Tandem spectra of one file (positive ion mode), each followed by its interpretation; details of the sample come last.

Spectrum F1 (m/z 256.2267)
Mz=55.0546; abundance=12.6; assignment=C4H7+
Mz=67.0545; abundance=7.6; assignment=C5H7+ (loss of C10H23NO2)
Mz=69.0700; abundance=31.9; assignment=C5H9+ (loss of C10H21NO2)
Mz=81.0698; abundance=27.4; assignment=C6H9+ (loss of C9H21NO2)
Mz=83.0858; abundance=25.1; assignment=C6H11+ (loss of C9H19NO2)
Mz=95.0853; abundance=12.1; assignment=C7H11+ (loss of C8H19NO2)
Mz=97.1014; abundance=8.0; assignment=C7H13+ (loss of C8H17NO2)
Mz=109.1010; abundance=5.7; assignment=C8H13+ (loss of C7H17NO2)
Mz=140.0679; abundance=37.6
Mz=140.1069; abundance=12.4; assignment=C8H14NO+ (loss of C7H16O)
Mz=154.1225; abundance=38.6; assignment=C9H16NO+ (loss of C6H14O)
Mz=168.1383; abundance=45.7; assignment=C10H18NO+ (loss of C5H12O)
Mz=182.1534; abundance=12.1; assignment=C11H20NO+ (loss of C4H10O)
Mz=204.9341; abundance=6.9
Mz=232.9278; abundance=27.9
Mz=238.2166; abundance=100.0; assignment=C15H28NO+ (loss of H2O)
Mz=250.9381; abundance=10.1
What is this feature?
Ion C15H30NO2+, likely [M+H]+ of C15H29NO2; structure open. Elutes at 5.5 min.

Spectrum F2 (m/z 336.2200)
Mz=67.0545; abundance=26.0; assignment=C5H7+
Mz=81.0700; abundance=27.9; assignment=C6H9+
Mz=93.0698; abundance=20.8; assignment=C7H9+
Mz=95.0855; abundance=29.3; assignment=C7H11+
Mz=109.1013; abundance=22.1; assignment=C8H13+
Mz=336.2239; abundance=100.0; assignment=C16H34NO4S+ (precursor)
Annotation?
C16H34NO4S+ fits the precursor and fragments; [M+H]+ of C16H33NO4S. Structure not assigned. Elutes at 6.1 min.

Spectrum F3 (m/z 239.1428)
Mz=81.0699; abundance=6.9; assignment=C6H9+ (loss of C11H10O)
Mz=91.0178; abundance=4.4
Mz=93.0334; abundance=10.0; assignment=C6H5O+ (loss of C11H14)
Mz=141.0697; abundance=5.4; assignment=C11H9+ (loss of C6H10O)
Mz=153.0701; abundance=5.0; assignment=C12H9+ (loss of C5H10O)
Mz=155.0854; abundance=11.4; assignment=C12H11+ (loss of C5H8O)
Mz=157.0648; abundance=6.3; assignment=C11H9O+ (loss of C6H10)
Mz=165.0695; abundance=12.5; assignment=C13H9+ (loss of C4H10O)
Mz=166.0777; abundance=13.1; assignment=C13H10+•
Mz=167.0853; abundance=5.1; assignment=C13H11+ (loss of C4H8O)
Mz=169.1011; abundance=10.8; assignment=C13H13+ (loss of C4H6O)
Mz=179.0859; abundance=4.5; assignment=C14H11+ (loss of C3H8O)
Mz=181.1010; abundance=43.4; assignment=C14H13+ (loss of C3H6O)
Mz=183.0804; abundance=17.6; assignment=C13H11O+ (loss of C4H8)
Mz=183.1163; abundance=7.9; assignment=C14H15+ (loss of C3H4O)
Mz=197.0957; abundance=11.8; assignment=C14H13O+ (loss of C3H6)
Mz=197.1319; abundance=6.2; assignment=C15H17+ (loss of C2H2O)
Mz=211.1118; abundance=4.7; assignment=C15H15O+ (loss of C2H4)
Mz=211.1490; abundance=4.3; assignment=C16H19+ (loss of CO)
Mz=221.1329; abundance=7.0; assignment=C17H17+ (loss of H2O)
Mz=224.1202; abundance=4.3; assignment=C16H16O+•
Mz=239.1429; abundance=100.0; assignment=C17H19O+ (precursor)
Annotation?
The ion is C17H19O+. Elutes at 5.7 min.

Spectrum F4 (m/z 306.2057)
Mz=69.0702; abundance=6.7
Mz=111.1169; abundance=1.3
Mz=123.0311; abundance=1.7
Mz=136.0394; abundance=2.8; assignment=C7H6NO2+ (loss of C11H22O)
Mz=137.0470; abundance=1.6
Mz=142.0495; abundance=1.3
Mz=150.0545; abundance=1.8; assignment=C8H8NO2+ (loss of C10H20O)
Mz=154.0498; abundance=44.6; assignment=C7H8NO3+ (loss of C11H20)
Mz=155.0532; abundance=1.9
Mz=162.0549; abundance=4.4; assignment=C9H8NO2+ (loss of C9H20O)
Mz=168.0655; abundance=17.3; assignment=C8H10NO3+ (loss of C10H18)
Mz=182.0810; abundance=4.9; assignment=C9H12NO3+ (loss of C9H16)
Mz=196.0968; abundance=10.6; assignment=C10H14NO3+ (loss of C8H14)
Mz=204.1017; abundance=1.1; assignment=C12H14NO2+ (loss of C6H14O)
Mz=210.1124; abundance=1.6; assignment=C11H16NO3+ (loss of C7H12)
Mz=222.1125; abundance=7.4; assignment=C12H16NO3+ (loss of C6H12)
Mz=236.1281; abundance=1.5; assignment=C13H18NO3+ (loss of C5H10)
Mz=306.2057; abundance=100.0; assignment=C18H28NO3+ (precursor)
What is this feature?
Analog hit: 2-hydroxy-6,6a,8,10-tetramethyl-6,7,8,9,10,10a-hexahydroisochromeno[4,3-c]pyridin-1-one | CC1CC(C)C2c3c(ccn(O)c3=O)OC(C)C2(C)C1 | [M+H]+ | delta +28.0313 | +C2H4. So [M+H]+ of C18H27NO3. Treat the relationship as a lead only. Elutes at 6.6 min.

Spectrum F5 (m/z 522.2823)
Mz=55.0549; abundance=4.7; assignment=C4H7+
Mz=57.0341; abundance=4.2; assignment=C3H5O+
Mz=67.0546; abundance=18.6; assignment=C5H7+
Mz=69.0700; abundance=14.8; assignment=C5H9+
Mz=79.0544; abundance=2.9
Mz=81.0700; abundance=24.7; assignment=C6H9+
Mz=83.0860; abundance=10.2; assignment=C6H11+
Mz=88.0395; abundance=3.9
Mz=93.0703; abundance=3.8
Mz=95.0854; abundance=15.3; assignment=C7H11+
Mz=97.1014; abundance=7.9; assignment=C7H13+
Mz=107.0862; abundance=4.1; assignment=C8H11+
Mz=109.1016; abundance=8.3; assignment=C8H13+
Mz=121.1013; abundance=8.1; assignment=C9H13+
Mz=123.1167; abundance=2.9
Mz=125.0964; abundance=2.4
Mz=147.1168; abundance=2.4
Mz=337.2730; abundance=100.0; assignment=C21H37O3+ (loss of C3H8NO6P)
Mz=338.2760; abundance=15.0
Annotation?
The ion is C24H45NO9P+. Class: Glycerophospholipids. Elutes at 5.8 min.

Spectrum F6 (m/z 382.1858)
Mz=67.0545; abundance=6.2; assignment=C5H7+
Mz=81.0701; abundance=6.1; assignment=C6H9+
Mz=109.1013; abundance=6.3; assignment=C8H13+
Mz=147.0439; abundance=5.0; assignment=C9H7O2+
Mz=173.0960; abundance=22.5; assignment=C12H13O+
Mz=213.1276; abundance=19.9; assignment=C15H17O+ (loss of C4H11NO6)
Mz=215.1428; abundance=27.8; assignment=C15H19O+ (loss of C4H9NO6)
Mz=217.0861; abundance=21.5; assignment=C13H13O3+ (loss of C6H15NO4)
Mz=231.1386; abundance=16.6; assignment=C15H19O2+ (loss of C4H9NO5)
Mz=241.1212; abundance=25.0; assignment=C16H17O2+ (loss of C3H11NO5)
Mz=243.1385; abundance=6.2; assignment=C16H19O2+ (loss of C3H9NO5)
Mz=259.1325; abundance=89.5; assignment=C16H19O3+ (loss of C3H9NO4)
Mz=260.1368; abundance=5.9
Mz=273.1479; abundance=6.5; assignment=C17H21O3+ (loss of C2H7NO4)
Mz=277.1435; abundance=8.3; assignment=C16H21O4+ (loss of C3H7NO3)
Mz=287.1274; abundance=7.6; assignment=C17H19O4+ (loss of C2H9NO3)
Mz=333.1327; abundance=100.0; assignment=C18H21O6+ (loss of CH7NO)
Mz=334.1364; abundance=7.5
Mz=347.1500; abundance=31.6; assignment=C19H23O6+ (loss of H2O + NH3)
Mz=351.1447; abundance=66.1; assignment=C18H23O7+ (loss of CH5N)
Mz=352.1457; abundance=5.4
Mz=374.1618; abundance=5.9
Identity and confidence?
Ion C19H28NO7+, likely [M+NH4]+ of C19H24O7; structure open. Elutes at 5.4 min.
Chance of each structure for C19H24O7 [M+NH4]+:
  COC(=O)C1=C(C2CC3(C(=O)O)OC(=O)C2(C)C3(C)C)CC2CCC1O2: 0.06
  COC(=O)C1C2C(C)C(=O)OC2(CCC(=O)O)C2CCC3CC12CC3=O: 0.05
  not listed: 0.89

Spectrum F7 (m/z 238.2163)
Mz=55.0547; abundance=8.8; assignment=C4H7+ (loss of C11H21NO)
Mz=57.0704; abundance=5.3; assignment=C4H9+ (loss of C11H19NO)
Mz=69.0701; abundance=27.1; assignment=C5H9+ (loss of C10H19NO)
Mz=71.0857; abundance=2.3; assignment=C5H11+ (loss of C10H17NO)
Mz=83.0856; abundance=14.1; assignment=C6H11+ (loss of C9H17NO)
Mz=85.1011; abundance=1.4
Mz=97.1011; abundance=10.7; assignment=C7H13+ (loss of C8H15NO)
Mz=98.0964; abundance=4.6; assignment=C6H12N+ (loss of C9H16O)
Mz=111.1168; abundance=2.6; assignment=C8H15+ (loss of C7H13NO)
Mz=112.0757; abundance=4.1; assignment=C6H10NO+ (loss of C9H18)
Mz=112.1118; abundance=1.8; assignment=C7H14N+ (loss of C8H14O)
Mz=126.0913; abundance=6.5; assignment=C7H12NO+ (loss of C8H16)
Mz=140.1069; abundance=21.9; assignment=C8H14NO+ (loss of C7H14)
Mz=154.1226; abundance=40.6; assignment=C9H16NO+ (loss of C6H12)
Mz=155.1258; abundance=1.9
Mz=168.1382; abundance=42.7; assignment=C10H18NO+ (loss of C5H10)
Mz=169.1416; abundance=2.2
Mz=182.1538; abundance=26.5; assignment=C11H20NO+ (loss of C4H8)
Mz=183.1574; abundance=1.5
Mz=196.1692; abundance=4.3; assignment=C12H22NO+ (loss of C3H6)
Mz=221.1896; abundance=2.9; assignment=C15H25O+ (loss of NH3)
Mz=238.2163; abundance=100.0; assignment=C15H28NO+ (precursor)
Which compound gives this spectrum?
The ion is C15H28NO+. Possibly an in-source product of F1. Elutes at 5.5 min.

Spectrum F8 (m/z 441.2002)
Mz=67.0544; abundance=22.4; assignment=C5H7+
Mz=69.0701; abundance=4.2; assignment=C5H9+
Mz=93.0696; abundance=2.8
Mz=95.0855; abundance=33.4; assignment=C7H11+
Mz=145.0285; abundance=26.3; assignment=C9H5O2+
Mz=177.0545; abundance=100.0; assignment=C10H9O3+
Mz=178.0568; abundance=3.1
Mz=248.1282; abundance=4.1; assignment=C14H18NO3+ (loss of C10H11NO3)
Mz=265.1539; abundance=24.3; assignment=C14H21N2O3+ (loss of C10H8O3)
What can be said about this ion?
Ion C24H29N2O6+, likely [M+H]+ of C24H28N2O6; structure open. Elutes at 5.5 min.
Chance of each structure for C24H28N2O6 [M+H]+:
  Diferuloyl putrescine, COc1cc(C=CC(=O)NCCCCNC(=O)C=Cc2ccc(O)c(OC)c2)ccc1O: 0.30
  not listed: 0.70

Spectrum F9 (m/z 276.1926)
Mz=55.0183; abundance=6.4; assignment=C3H3O+
Mz=55.0547; abundance=6.2; assignment=C4H7+
Mz=67.0545; abundance=9.4; assignment=C5H7+
Mz=79.0545; abundance=6.8; assignment=C6H7+ (loss of C9H20NNaO2)
Mz=81.0700; abundance=14.4; assignment=C6H9+ (loss of C9H18NNaO2)
Mz=83.0855; abundance=6.3; assignment=C6H11+ (loss of C9H16NNaO2)
Mz=91.0543; abundance=8.1; assignment=C7H7+ (loss of C8H20NNaO2)
Mz=93.0699; abundance=16.2; assignment=C7H9+ (loss of C8H18NNaO2)
Mz=95.0855; abundance=9.6; assignment=C7H11+ (loss of C8H16NNaO2)
Mz=105.0699; abundance=9.8; assignment=C8H9+ (loss of C7H18NNaO2)
Mz=107.0856; abundance=12.4; assignment=C8H11+ (loss of C7H16NNaO2)
Mz=109.1009; abundance=5.5; assignment=C8H13+ (loss of C7H14NNaO2)
Mz=111.0804; abundance=12.3; assignment=C7H11O+ (loss of C8H16NNaO)
Mz=119.0853; abundance=7.4; assignment=C9H11+ (loss of C6H16NNaO2)
Mz=121.1011; abundance=12.5; assignment=C9H13+ (loss of C6H14NNaO2)
Mz=133.1010; abundance=10.3; assignment=C10H13+ (loss of C5H14NNaO2)
Mz=135.1167; abundance=11.3; assignment=C10H15+ (loss of C5H12NNaO2)
Mz=145.1013; abundance=5.7; assignment=C11H13+ (loss of C4H14NNaO2)
Mz=147.1171; abundance=9.5; assignment=C11H15+ (loss of C4H12NNaO2)
Mz=149.1326; abundance=6.8; assignment=C11H17+ (loss of C4H10NNaO2)
Mz=163.1115; abundance=4.5; assignment=C11H15O+ (loss of C4H12NNaO)
Mz=276.1927; abundance=100.0; assignment=C15H27NNaO2+ (precursor)
What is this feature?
The ion is C15H27NNaO2+. This ion alone may not settle the call. Elutes at 5.9 min.

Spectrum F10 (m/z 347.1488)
Mz=131.0853; abundance=8.3; assignment=C10H11+
Mz=143.0850; abundance=7.9; assignment=C11H11+
Mz=145.1012; abundance=23.8; assignment=C11H13+
Mz=157.1006; abundance=7.7; assignment=C12H13+ (loss of C7H10O6)
Mz=171.0802; abundance=6.5; assignment=C12H11O+ (loss of C7H12O5)
Mz=173.0960; abundance=25.6; assignment=C12H13O+ (loss of C7H10O5)
Mz=185.1324; abundance=42.2; assignment=C14H17+ (loss of C5H6O6)
Mz=187.1115; abundance=7.7; assignment=C13H15O+ (loss of C6H8O5)
Mz=187.1476; abundance=6.6; assignment=C14H19+ (loss of C5H4O6)
Mz=199.0753; abundance=22.6; assignment=C13H11O2+ (loss of C6H12O4)
Mz=213.1276; abundance=43.4; assignment=C15H17O+ (loss of C4H6O5)
Mz=215.1431; abundance=26.4; assignment=C15H19O+ (loss of C4H4O5)
Mz=217.0860; abundance=16.0; assignment=C13H13O3+ (loss of C6H10O3)
Mz=231.1015; abundance=41.7; assignment=C14H15O3+ (loss of C5H8O3)
Mz=231.1377; abundance=23.9; assignment=C15H19O2+ (loss of C4H4O4)
Mz=241.1223; abundance=100.0; assignment=C16H17O2+ (loss of C3H6O4)
Mz=243.1375; abundance=14.3; assignment=C16H19O2+ (loss of C3H4O4)
Mz=245.1539; abundance=24.0; assignment=C16H21O2+ (loss of C3H2O4)
Mz=259.1325; abundance=46.2; assignment=C16H19O3+ (loss of C3H4O3)
Mz=273.1486; abundance=46.3; assignment=C17H21O3+ (loss of C2H2O3)
Mz=314.1099; abundance=5.6
Mz=347.1477; abundance=40.8; assignment=C19H23O6+ (precursor)
Annotation?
The ion is C19H23O6+. Elutes at 5.4 min.

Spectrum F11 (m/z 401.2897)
Mz=57.0704; abundance=16.4; assignment=C4H9+
Mz=69.0703; abundance=9.4; assignment=C5H9+
Mz=71.0858; abundance=27.8; assignment=C5H11+
Mz=81.0335; abundance=8.3; assignment=C5H5O+
Mz=81.0701; abundance=8.0; assignment=C6H9+
Mz=83.0857; abundance=14.8; assignment=C6H11+
Mz=85.0283; abundance=5.9; assignment=C4H5O2+
Mz=85.1011; abundance=17.0; assignment=C6H13+
Mz=95.0854; abundance=37.9; assignment=C7H11+
Mz=97.0285; abundance=100.0; assignment=C5H5O2+
Mz=99.0440; abundance=29.7; assignment=C5H7O2+
Mz=109.0281; abundance=11.3; assignment=C6H5O2+
Mz=109.1010; abundance=41.3; assignment=C8H13+
Mz=123.1163; abundance=9.9; assignment=C9H15+
Mz=127.0386; abundance=38.5; assignment=C6H7O3+
Mz=203.1834; abundance=6.9
Mz=239.2368; abundance=8.7; assignment=C16H31O+ (loss of C6H10O5)
Mz=249.7938; abundance=7.6
What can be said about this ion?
The ion is C22H41O6+. Elutes at 6.9 min.

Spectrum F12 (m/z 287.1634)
Mz=92.0784; abundance=2.9
Mz=109.1014; abundance=5.4; assignment=C8H13+ (loss of C10H10O3)
Mz=143.0858; abundance=4.1; assignment=C11H11+ (loss of C7H12O3)
Mz=145.0646; abundance=3.6; assignment=C10H9O+ (loss of C8H14O2)
Mz=145.1018; abundance=3.7; assignment=C11H13+ (loss of C7H10O3)
Mz=163.0749; abundance=6.3; assignment=C10H11O2+ (loss of C8H12O)
Mz=191.0699; abundance=13.2; assignment=C11H11O3+ (loss of C7H12)
Mz=213.1639; abundance=10.9; assignment=C16H21+ (loss of C2H2O3)
Mz=240.9104; abundance=5.0
Mz=241.1586; abundance=12.1; assignment=C17H21O+ (loss of CH2O2)
Mz=243.1358; abundance=5.0
Mz=269.1532; abundance=17.3; assignment=C18H21O2+ (loss of H2O)
Mz=287.1638; abundance=100.0; assignment=C18H23O3+ (precursor)
Identity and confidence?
The ion is C18H23O3+. Elutes at 5.9 min.

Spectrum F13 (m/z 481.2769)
Mz=57.9202; abundance=2.3
Mz=97.9738; abundance=2.4
Mz=130.9236; abundance=2.3
Mz=147.0441; abundance=3.0; assignment=C9H7O2+
Mz=185.0417; abundance=5.9; assignment=C6H10NaO5+
Mz=203.0522; abundance=12.0; assignment=C6H12NaO6+
Mz=255.9527; abundance=2.4
Mz=257.0667; abundance=2.4
Mz=301.2135; abundance=13.6; assignment=C18H30NaO2+ (loss of C6H12O6)
Mz=319.2239; abundance=47.0; assignment=C18H32NaO3+ (loss of C6H10O5)
Mz=325.3013; abundance=2.7
Mz=461.7781; abundance=2.8
Mz=481.2768; abundance=100.0; assignment=C24H42NaO8+ (precursor)
What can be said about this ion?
Ion C24H42NaO8+, likely [M+Na]+ of C24H42O8; structure open. Elutes at 5.3 min.

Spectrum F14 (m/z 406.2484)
Mz=69.0702; abundance=18.8; assignment=C5H9+
Mz=112.1390; abundance=1.9
Mz=165.0043; abundance=2.0
Mz=171.0910; abundance=9.3; assignment=C11H11N2+
Mz=210.1280; abundance=13.2; assignment=C15H16N+ (loss of C10H16N2O2)
Mz=222.1277; abundance=2.6; assignment=C16H16N+ (loss of C9H16N2O2)
Mz=223.1352; abundance=8.4; assignment=C16H17N+•
Mz=224.1428; abundance=2.2; assignment=C16H18N+ (loss of C9H14N2O2)
Mz=236.1430; abundance=7.1; assignment=C17H18N+ (loss of C8H14N2O2)
Mz=264.1744; abundance=52.7; assignment=C19H22N+ (loss of C6H10N2O2)
Mz=270.1234; abundance=34.4; assignment=C15H16N3O2+ (loss of C10H16)
Mz=278.1906; abundance=16.3; assignment=C20H24N+ (loss of C5H8N2O2)
Mz=279.1977; abundance=40.7; assignment=C20H25N+•
Mz=280.2008; abundance=3.8
Mz=282.1226; abundance=3.2; assignment=C16H16N3O2+ (loss of C9H16)
Mz=322.1538; abundance=2.9; assignment=C19H20N3O2+ (loss of C6H12)
Mz=337.1770; abundance=2.3
Mz=338.1852; abundance=10.0; assignment=C20H24N3O2+ (loss of C5H8)
Mz=350.1856; abundance=3.8; assignment=C21H24N3O2+ (loss of C4H8)
Mz=406.2486; abundance=100.0; assignment=C25H32N3O2+ (precursor)
Identity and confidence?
The ion is C25H32N3O2+. Class: Carboxylic acids and derivatives. Elutes at 6.7 min.

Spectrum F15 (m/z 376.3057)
Mz=60.0448; abundance=2.8
Mz=62.0603; abundance=2.2
Mz=71.0858; abundance=2.2
Mz=72.0446; abundance=38.5; assignment=C3H6NO+
Mz=74.0603; abundance=5.5; assignment=C3H8NO+
Mz=76.0395; abundance=8.7; assignment=C2H6NO2+
Mz=81.0699; abundance=2.2
Mz=83.0860; abundance=2.1
Mz=88.0390; abundance=9.5; assignment=C3H6NO2+
Mz=95.0856; abundance=2.9
Mz=102.0551; abundance=4.5; assignment=C4H8NO2+
Mz=114.0550; abundance=2.6
Mz=118.0498; abundance=100.0; assignment=C4H8NO3+
Mz=282.2787; abundance=8.8; assignment=C18H36NO+ (loss of C2H6O4)
Mz=310.2739; abundance=6.0; assignment=C19H36NO2+ (loss of CH6O3)
Mz=312.2879; abundance=5.8
Mz=322.2737; abundance=5.9; assignment=C20H36NO2+ (loss of 3 H2O)
Mz=340.2827; abundance=9.5
Mz=358.2954; abundance=15.9; assignment=C20H40NO4+ (loss of H2O)
Mz=376.3061; abundance=35.9; assignment=C20H42NO5+ (precursor)
Annotation?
Ion C20H42NO5+, likely [M+H]+ of C20H41NO5; structure open. Class: Carboxylic acids and derivatives. Elutes at 5.8 min.
Chance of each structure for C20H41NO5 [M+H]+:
  CCCCCCCCCCCCCCC(O)C(O)C(CO)NCC(=O)O (in silico): 0.19
  not listed: 0.81

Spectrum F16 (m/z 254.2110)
Mz=55.0546; abundance=11.6; assignment=C4H7+ (loss of C11H21NO2)
Mz=57.0703; abundance=28.2; assignment=C4H9+ (loss of C11H19NO2)
Mz=67.0545; abundance=6.9; assignment=C5H7+ (loss of C10H21NO2)
Mz=69.0702; abundance=15.4; assignment=C5H9+ (loss of C10H19NO2)
Mz=71.0858; abundance=37.5; assignment=C5H11+ (loss of C10H17NO2)
Mz=81.0700; abundance=22.4; assignment=C6H9+ (loss of C9H19NO2)
Mz=83.0856; abundance=15.9; assignment=C6H11+ (loss of C9H17NO2)
Mz=85.1012; abundance=23.5; assignment=C6H13+ (loss of C9H15NO2)
Mz=95.0855; abundance=18.2; assignment=C7H11+ (loss of C8H17NO2)
Mz=97.1011; abundance=7.8; assignment=C7H13+ (loss of C8H15NO2)
Mz=100.0756; abundance=15.0; assignment=C5H10NO+ (loss of C10H18O)
Mz=109.1011; abundance=17.2; assignment=C8H13+ (loss of C7H15NO2)
Mz=123.1167; abundance=11.8; assignment=C9H15+ (loss of C6H13NO2)
Mz=137.1324; abundance=31.8; assignment=C10H17+ (loss of C5H11NO2)
Mz=140.1068; abundance=13.1; assignment=C8H14NO+ (loss of C7H14O)
Mz=154.1225; abundance=63.6; assignment=C9H16NO+ (loss of C6H12O)
Mz=166.1226; abundance=52.3; assignment=C10H16NO+ (loss of C5H12O)
Mz=168.1383; abundance=11.9; assignment=C10H18NO+ (loss of C5H10O)
Mz=180.1380; abundance=14.8; assignment=C11H18NO+ (loss of C4H10O)
Mz=211.2056; abundance=10.2; assignment=C14H27O+ (loss of HNCO)
Mz=236.2007; abundance=39.0; assignment=C15H26NO+ (loss of H2O)
Mz=254.2117; abundance=100.0; assignment=C15H28NO2+ (precursor)
Best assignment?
The ion is C15H28NO2+. Elutes at 5.9 min.

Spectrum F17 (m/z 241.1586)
Mz=57.0704; abundance=13.5; assignment=C4H9+ (loss of C13H12O)
Mz=69.0701; abundance=15.1; assignment=C5H9+ (loss of C12H12O)
Mz=105.0697; abundance=16.6; assignment=C8H9+ (loss of C9H12O)
Mz=117.0700; abundance=30.0; assignment=C9H9+ (loss of C8H12O)
Mz=129.0701; abundance=25.9; assignment=C10H9+ (loss of C7H12O)
Mz=131.0852; abundance=21.8; assignment=C10H11+ (loss of C7H10O)
Mz=143.0852; abundance=26.8; assignment=C11H11+ (loss of C6H10O)
Mz=145.1009; abundance=12.9; assignment=C11H13+ (loss of C6H8O)
Mz=155.0853; abundance=14.9; assignment=C12H11+ (loss of C5H10O)
Mz=157.1012; abundance=23.2; assignment=C12H13+ (loss of C5H8O)
Mz=159.1167; abundance=20.7; assignment=C12H15+ (loss of C5H6O)
Mz=171.0810; abundance=16.0; assignment=C12H11O+ (loss of C5H10)
Mz=171.1164; abundance=22.9; assignment=C13H15+ (loss of C4H6O)
Mz=173.1332; abundance=26.2; assignment=C13H17+ (loss of C4H4O)
Mz=185.1321; abundance=55.1; assignment=C14H17+ (loss of C3H4O)
Mz=199.1480; abundance=26.8; assignment=C15H19+ (loss of C2H2O)
Mz=213.1259; abundance=16.1
Mz=241.1602; abundance=100.0; assignment=C17H21O+ (precursor)
Identity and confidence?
The ion is C17H21O+. Elutes at 5.5 min.

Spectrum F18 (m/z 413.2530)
Mz=55.0547; abundance=4.0
Mz=67.0545; abundance=68.2; assignment=C5H7+
Mz=69.0703; abundance=16.6; assignment=C5H9+
Mz=79.0543; abundance=4.5; assignment=C6H7+
Mz=81.0700; abundance=100.0; assignment=C6H9+
Mz=83.0856; abundance=9.8; assignment=C6H11+
Mz=93.0698; abundance=16.0; assignment=C7H9+
Mz=95.0855; abundance=82.5; assignment=C7H11+
Mz=107.0853; abundance=12.6; assignment=C8H11+
Mz=109.1012; abundance=36.4; assignment=C8H13+
Mz=121.1014; abundance=11.1; assignment=C9H13+
Mz=123.1166; abundance=19.4; assignment=C9H15+
Mz=131.0857; abundance=5.1; assignment=C10H11+
Mz=135.1168; abundance=10.9; assignment=C10H15+
Mz=137.1322; abundance=12.9; assignment=C10H17+
Mz=145.1012; abundance=4.3; assignment=C11H13+
Mz=147.1173; abundance=4.6; assignment=C11H15+
Mz=149.1323; abundance=9.7; assignment=C11H17+
Mz=173.1322; abundance=8.5; assignment=C13H17+
Mz=195.1376; abundance=5.1; assignment=C12H19O2+
Mz=209.1535; abundance=4.6; assignment=C13H21O2+
Mz=279.2317; abundance=22.8; assignment=C18H31O2+ (loss of C4H6O5)
What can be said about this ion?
Ion C22H37O7+, likely [M+H]+ of C22H36O7; structure open. Elutes at 5.3 min.

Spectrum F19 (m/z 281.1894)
Mz=57.0703; abundance=9.8; assignment=C4H9+
Mz=69.0701; abundance=10.3; assignment=C5H9+
Mz=81.0700; abundance=13.7; assignment=C6H9+
Mz=95.0855; abundance=12.6; assignment=C7H11+ (loss of C13H14O)
Mz=119.0855; abundance=11.0; assignment=C9H11+ (loss of C11H14O)
Mz=155.0855; abundance=7.9; assignment=C12H11+ (loss of C8H14O)
Mz=169.1013; abundance=11.3; assignment=C13H13+ (loss of C7H12O)
Mz=181.1012; abundance=17.3; assignment=C14H13+ (loss of C6H12O)
Mz=183.1168; abundance=16.0; assignment=C14H15+ (loss of C6H10O)
Mz=185.1324; abundance=25.0; assignment=C14H17+ (loss of C6H8O)
Mz=195.1168; abundance=10.4; assignment=C15H15+ (loss of C5H10O)
Mz=197.1324; abundance=10.4; assignment=C15H17+ (loss of C5H8O)
Mz=207.1167; abundance=9.3; assignment=C16H15+ (loss of C4H10O)
Mz=211.1117; abundance=8.1; assignment=C15H15O+ (loss of C5H10)
Mz=211.1479; abundance=11.5; assignment=C16H19+ (loss of C4H6O)
Mz=221.1324; abundance=22.0; assignment=C17H17+ (loss of C3H8O)
Mz=223.1481; abundance=22.3; assignment=C17H19+ (loss of C3H6O)
Mz=235.1473; abundance=12.8; assignment=C18H19+ (loss of C2H6O)
Mz=237.1633; abundance=9.0; assignment=C18H21+ (loss of C2H4O)
Mz=253.1946; abundance=13.9; assignment=C19H25+ (loss of CO)
Mz=263.1790; abundance=39.2; assignment=C20H23+ (loss of H2O)
Mz=281.1895; abundance=100.0; assignment=C20H25O+ (precursor)
Annotation?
The ion is C20H25O+. Elutes at 5.9 min.

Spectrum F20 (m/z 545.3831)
Mz=67.0545; abundance=72.9; assignment=C5H7+
Mz=69.0701; abundance=30.9; assignment=C5H9+
Mz=71.0859; abundance=36.1; assignment=C5H11+
Mz=79.0545; abundance=33.7; assignment=C6H7+
Mz=81.0700; abundance=90.3; assignment=C6H9+
Mz=83.0856; abundance=35.3; assignment=C6H11+
Mz=91.0542; abundance=38.0; assignment=C7H7+
Mz=93.0698; abundance=79.4; assignment=C7H9+
Mz=95.0855; abundance=45.7; assignment=C7H11+
Mz=99.0805; abundance=29.7; assignment=C6H11O+
Mz=105.0700; abundance=27.1; assignment=C8H9+
Mz=107.0855; abundance=49.4; assignment=C8H11+
Mz=109.1013; abundance=26.1; assignment=C8H13+
Mz=111.0804; abundance=51.7; assignment=C7H11O+
Mz=121.1010; abundance=38.1; assignment=C9H13+
Mz=133.1012; abundance=32.4; assignment=C10H13+
Mz=135.1166; abundance=32.6; assignment=C10H15+
Mz=147.0441; abundance=40.5; assignment=C9H7O2+
Mz=149.1326; abundance=42.3; assignment=C11H17+
Mz=151.1116; abundance=29.7; assignment=C10H15O+
Mz=277.2155; abundance=100.0; assignment=C18H29O2+
Mz=545.3826; abundance=52.3; assignment=C33H53O6+ (precursor)
Which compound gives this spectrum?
The ion is C33H53O6+. Elutes at 5.6 min.

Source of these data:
Source given for the study: C57BL/6N
Mass spectrometer: Q Exactive
Study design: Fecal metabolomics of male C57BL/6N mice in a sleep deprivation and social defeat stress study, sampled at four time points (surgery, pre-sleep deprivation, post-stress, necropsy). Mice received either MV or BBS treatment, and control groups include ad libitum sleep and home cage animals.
Material: rodent bedding
Latitude and longitude as deposited: 42.06 N, 87.67 W
Method: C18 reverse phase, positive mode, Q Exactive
Time: pre sleep deprivation
Extract: methanol-water (1:1)
Data set: ONR Primary - Stool
Repository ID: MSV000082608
